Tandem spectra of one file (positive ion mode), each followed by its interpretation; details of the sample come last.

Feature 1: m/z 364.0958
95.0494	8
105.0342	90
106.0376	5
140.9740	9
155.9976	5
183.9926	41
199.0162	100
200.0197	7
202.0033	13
Level 2: Benzoximate | C18H18ClNO5 | [M+H]+ | CCON=C(OC(=O)c1ccccc1)c1c(OC)ccc(Cl)c1OC Isomers are not excluded. Retention time: 4.0 min.
Peaks:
95.0494 C6H7O+
105.0342 C7H5O+ benzoyl
183.9926 C8H5ClO3+•
199.0162 C9H8ClO3+ (C9H11NO2 lost)
202.0033 C8H7ClO4+•

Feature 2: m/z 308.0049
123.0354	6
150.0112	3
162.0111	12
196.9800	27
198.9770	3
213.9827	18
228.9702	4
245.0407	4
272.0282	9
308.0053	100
[M+H]+ of C15H8Cl2FNO: Quinoxyfen, Fc1ccc(Oc2ccnc3cc(Cl)cc(Cl)c23)cc1. Retention time: 4.0 min.
Peaks:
213.9827 C9H6Cl2NO+ (C6H3F lost)
245.0407 C14H9ClFN+•
272.0282 C15H8ClFNO+ (HCl lost)
308.0053 precursor
Chance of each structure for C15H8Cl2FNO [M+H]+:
0.98 Quinoxyfen, Fc1ccc(Oc2ccnc3cc(Cl)cc(Cl)c23)cc1
0.02 something else

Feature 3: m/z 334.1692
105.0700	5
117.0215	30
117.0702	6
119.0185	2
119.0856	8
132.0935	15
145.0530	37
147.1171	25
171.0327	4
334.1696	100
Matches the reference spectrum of Tebufenpyrad. Formula C18H24ClN3O, ion [M+H]+, structure CCc1nn(C)c(C(=O)NCc2ccc(C(C)(C)C)cc2)c1Cl. (Benzenoids > Benzene and substituted derivatives). Retention time: 4.0 min.
Peaks:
105.0700 C8H9+
117.0215 C4H6ClN2+
117.0702 C9H9+
119.0856 C9H11+
132.0935 C10H12+•
145.0530 C6H10ClN2+ (C12H15NO lost)
147.1171 C11H15+ (C7H10ClN3O lost)
171.0327 C7H8ClN2O+ (C11H17N lost)
334.1696 precursor

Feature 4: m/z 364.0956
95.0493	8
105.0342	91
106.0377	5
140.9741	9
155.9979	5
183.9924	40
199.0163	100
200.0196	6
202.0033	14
Level 2: Benzoximate | C18H18ClNO5 | [M+H]+ | CCON=C(OC(=O)c1ccccc1)c1c(OC)ccc(Cl)c1OC. Belongs to Benzenoids > Benzene and substituted derivatives. Retention time: 4.0 min.
Peaks:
95.0493 C6H7O+
105.0342 C7H5O+ benzoyl
183.9924 C8H5ClO3+•
199.0163 C9H8ClO3+ (C9H11NO2 lost)
202.0033 C8H7ClO4+•

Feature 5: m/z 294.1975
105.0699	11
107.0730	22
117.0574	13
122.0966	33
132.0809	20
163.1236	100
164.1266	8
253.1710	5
Level 2: Amitraz | C19H23N3 | [M+H]+ | Cc1ccc(N=CN(C)C=Nc2ccc(C)cc2C)c(C)c1. Retention time: 4.1 min.
Peaks:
105.0699 C8H9+ (C11H15N3 lost)
107.0730 C7H9N+•
117.0574 C8H7N+•
122.0966 C8H12N+ (C11H12N2 lost)
132.0809 C9H10N+ (C10H14N2 lost)
163.1236 C10H15N2+ (C9H9N lost)
253.1710 C17H21N2+ (C2H3N lost)

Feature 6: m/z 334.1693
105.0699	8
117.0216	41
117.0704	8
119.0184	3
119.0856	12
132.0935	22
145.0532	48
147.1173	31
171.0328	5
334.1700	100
Tebufenpyrad, C18H24ClN3O, [M+H]+, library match (level 2). SMILES c1cc(CNC(=O)c2c(Cl)c(CC)nn2C)ccc1C(C)(C)C. Compound class: Benzenoids > Benzene and substituted derivatives. Retention time: 4.2 min.
Peaks:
105.0699 C8H9+
117.0216 C4H6ClN2+
117.0704 C9H9+
119.0856 C9H11+
132.0935 C10H12+•
145.0532 C6H10ClN2+ (C12H15NO lost)
147.1173 C11H15+ (C7H10ClN3O lost)
171.0328 C7H8ClN2O+ (C11H17N lost)
334.1700 precursor

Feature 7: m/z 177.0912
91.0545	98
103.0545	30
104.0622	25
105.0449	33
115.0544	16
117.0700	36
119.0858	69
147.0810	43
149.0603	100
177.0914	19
Composition C11H13O2+; not identified further. Retention time: 4.2 min.
Peaks:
91.0545 C7H7+ (C4H6O2 lost)
103.0545 C8H7+ (C3H6O2 lost)
104.0622 C8H8+•
115.0544 C9H7+ (C2H6O2 lost)
117.0700 C9H9+ (C2H4O2 lost)
119.0858 C9H11+ (C2H2O2 lost)
147.0810 C10H11O+ (CH2O lost)
149.0603 C9H9O2+ (C2H4 lost)
177.0914 precursor

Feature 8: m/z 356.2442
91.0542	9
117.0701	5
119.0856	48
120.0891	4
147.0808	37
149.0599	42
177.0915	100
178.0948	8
[M+NH4]+, C19H30O5, C(C)CCOCCOCCOCc1cc2c(cc1CCC)OCO2, Piperonyl butoxide [level 2]. Retention time: 4.2 min.
Peaks:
91.0542 C7H7+ benzyl/tropylium
117.0701 C9H9+
119.0856 C9H11+
147.0808 C10H11O+
149.0599 C9H9O2+
177.0915 C11H13O2+ (C8H21NO3 lost)

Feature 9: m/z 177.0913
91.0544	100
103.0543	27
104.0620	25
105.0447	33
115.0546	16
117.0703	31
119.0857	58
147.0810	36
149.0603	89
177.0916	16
Composition C11H13O2+; not identified further. Retention time: 4.2 min.
Peaks:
91.0544 C7H7+ (C4H6O2 lost)
103.0543 C8H7+ (C3H6O2 lost)
104.0620 C8H8+•
115.0546 C9H7+ (C2H6O2 lost)
117.0703 C9H9+ (C2H4O2 lost)
119.0857 C9H11+ (C2H2O2 lost)
147.0810 C10H11O+ (CH2O lost)
149.0603 C9H9O2+ (C2H4 lost)
177.0916 precursor

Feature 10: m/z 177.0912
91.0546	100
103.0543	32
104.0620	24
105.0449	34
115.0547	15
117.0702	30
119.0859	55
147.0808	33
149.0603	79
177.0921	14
Composition C11H13O2+; not identified further. Retention time: 4.2 min.
Peaks:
91.0546 C7H7+ (C4H6O2 lost)
103.0543 C8H7+ (C3H6O2 lost)
104.0620 C8H8+•
115.0547 C9H7+ (C2H6O2 lost)
117.0702 C9H9+ (C2H4O2 lost)
119.0859 C9H11+ (C2H2O2 lost)
147.0808 C10H11O+ (CH2O lost)
149.0603 C9H9O2+ (C2H4 lost)
177.0921 precursor

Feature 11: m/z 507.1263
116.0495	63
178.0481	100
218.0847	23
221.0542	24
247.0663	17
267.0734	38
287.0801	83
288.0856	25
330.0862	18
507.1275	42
[M+H]+, C24H16F6N4O2, N#Cc1ccc(CC(=NNC(=O)Nc2ccc(OC(F)(F)F)cc2)c2cccc(C(F)(F)F)c2)cc1, Metaflumizone [level 2]. Compound class: Phenylpropanoids and polyketides > Stilbenes. Retention time: 4.3 min.
Peaks:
116.0495 C8H6N+
178.0481 C7H7F3NO+
221.0542 C8H8F3N2O2+
247.0663 C16H8FN2+
267.0734 C16H9F2N2+
507.1275 precursor

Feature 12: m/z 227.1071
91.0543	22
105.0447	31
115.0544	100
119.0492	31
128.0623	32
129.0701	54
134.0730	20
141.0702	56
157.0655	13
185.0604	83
Composition C15H15O2+; not identified further. Retention time: 4.3 min.
Peaks:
91.0543 C7H7+ (C8H8O2 lost)
115.0544 C9H7+ (C6H8O2 lost)
119.0492 C8H7O+ (C7H8O lost)
128.0623 C10H8+•
129.0701 C10H9+ (C5H6O2 lost)
134.0730 C9H10O+•
141.0702 C11H9+ (C4H6O2 lost)
157.0655 C11H9O+ (C4H6O lost)
185.0604 C12H9O2+ (C3H6 lost)

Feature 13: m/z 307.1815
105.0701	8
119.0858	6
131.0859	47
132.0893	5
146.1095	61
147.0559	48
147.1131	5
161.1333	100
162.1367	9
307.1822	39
Putatively Fenazaquin (C20H22N2O, [M+H]+): CC(C)(C)c1ccc(CCOc2ncnc3ccccc23)cc1. (Diazanaphthalenes). Retention time: 4.3 min.
Peaks:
105.0701 C8H9+
119.0858 C9H11+ (C11H12N2O lost)
131.0859 C10H11+ (C10H12N2O lost)
146.1095 C11H14+•
147.0559 C8H7N2O+ (C12H16 lost)
161.1333 C12H17+ (C8H6N2O lost)
307.1822 precursor

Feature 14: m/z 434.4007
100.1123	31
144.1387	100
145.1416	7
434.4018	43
Ion C28H52NO2+; neutral C28H51NO2, RDBE 4; structure open. Retention time: 4.4 min.
Peaks:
100.1123 C6H14N+
144.1387 C8H18NO+
434.4018 precursor

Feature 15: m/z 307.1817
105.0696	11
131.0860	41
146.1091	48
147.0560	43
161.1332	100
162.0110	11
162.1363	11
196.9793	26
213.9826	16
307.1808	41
Tentative: Fenazaquin (C20H22N2O, [M+H]+), CC(C)(C)c1ccc(CCOc2ncnc3ccccc23)cc1, or a close isomer. Compound class: Organoheterocyclic compounds / Diazanaphthalenes. Retention time: 4.5 min.
Peaks:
105.0696 C8H9+
131.0860 C10H11+ (C10H12N2O lost)
146.1091 C11H14+•
147.0560 C8H7N2O+ (C12H16 lost)
161.1332 C12H17+ (C8H6N2O lost)
307.1808 precursor

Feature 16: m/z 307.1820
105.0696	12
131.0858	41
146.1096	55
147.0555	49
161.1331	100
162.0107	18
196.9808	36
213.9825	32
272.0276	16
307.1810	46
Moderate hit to Fenazaquin, CC(C)(C)c1ccc(CCOc2ncnc3ccccc23)cc1; C20H22N2O as [M+H]+. The formula is firmer than the structure. Retention time: 4.5 min.
Peaks:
105.0696 C8H9+
131.0858 C10H11+ (C10H12N2O lost)
146.1096 C11H14+•
147.0555 C8H7N2O+ (C12H16 lost)
161.1331 C12H17+ (C8H6N2O lost)
307.1810 precursor

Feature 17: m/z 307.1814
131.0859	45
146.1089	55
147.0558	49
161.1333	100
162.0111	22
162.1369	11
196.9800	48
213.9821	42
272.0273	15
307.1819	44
Composition C20H23N2O+; not identified further. Class: Diazanaphthalenes. Retention time: 4.6 min.
Peaks:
131.0859 C10H11+ (C10H12N2O lost)
146.1089 C11H14+•
147.0558 C8H7N2O+ (C12H16 lost)
161.1333 C12H17+ (C8H6N2O lost)
307.1819 precursor

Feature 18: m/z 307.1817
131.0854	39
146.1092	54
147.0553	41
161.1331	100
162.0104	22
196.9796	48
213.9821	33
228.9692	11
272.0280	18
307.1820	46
Composition C20H23N2O+; not identified further. Retention time: 4.6 min.
Peaks:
131.0854 C10H11+ (C10H12N2O lost)
146.1092 C11H14+•
147.0553 C8H7N2O+ (C12H16 lost)
161.1331 C12H17+ (C8H6N2O lost)
307.1820 precursor

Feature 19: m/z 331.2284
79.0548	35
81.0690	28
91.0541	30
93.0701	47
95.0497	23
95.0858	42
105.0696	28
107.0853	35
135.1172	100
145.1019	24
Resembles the [M+H]+ spectrum of 7-ethenyl-1,4a,7-trimethyl-6-oxo-2,3,4,8,8a,9,10,10a-octahydrophenanthrene-1-carboxylic acid (C=CC1(C)CC2=C(CC1=O)C1(C)CCCC(C)(C(=O)O)C1CC2, m/z 317.2111); the precursor differs by +CH2. So [M+H]+ of C21H30O3. Treat the relationship as a lead only. Retention time: 4.6 min.
Peaks:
79.0548 C6H7+
91.0541 C7H7+
93.0701 C7H9+
95.0497 C6H7O+
95.0858 C7H11+
105.0696 C8H9+
107.0853 C8H11+
135.1172 C10H15+ (C11H16O3 lost)
145.1019 C11H13+ (C10H18O3 lost)

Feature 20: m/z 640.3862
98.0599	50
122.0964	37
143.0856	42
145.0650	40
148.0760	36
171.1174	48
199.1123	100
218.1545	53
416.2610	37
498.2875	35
[M+H]+ of Moxidectin (C37H53NO8); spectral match. CON=C1CC2(CC3CC(CC=C(C)CC(C)C=CC=C4COC5C(O)C(C)=CC(C(=O)O3)C45O)O2)OC(C(C)=CC(C)C)C1C. Belongs to Phenylpropanoids and polyketides > Macrolides and analogues. Retention time: 4.8 min.
Peaks:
98.0599 C5H8NO+
122.0964 C8H12N+
143.0856 C11H11+
145.0650 C10H9O+
148.0760 C9H10NO+
171.1174 C13H15+
199.1123 C14H15O+
218.1545 C14H20NO+
498.2875 C29H40NO6+ (C8H14O2 lost)

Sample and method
Acquired on: maXis
Run type: standard
Method: LC-MS/MS, qTOF maXis II HD
Material: pesticide standard mix 4
Data set: Pesticide standards on the qTOF Maxis II HD in positive and negative ionisation mode. Collected for the EU project 3D-Plant2Cells
Tags: Standards, Pesticides
MassIVE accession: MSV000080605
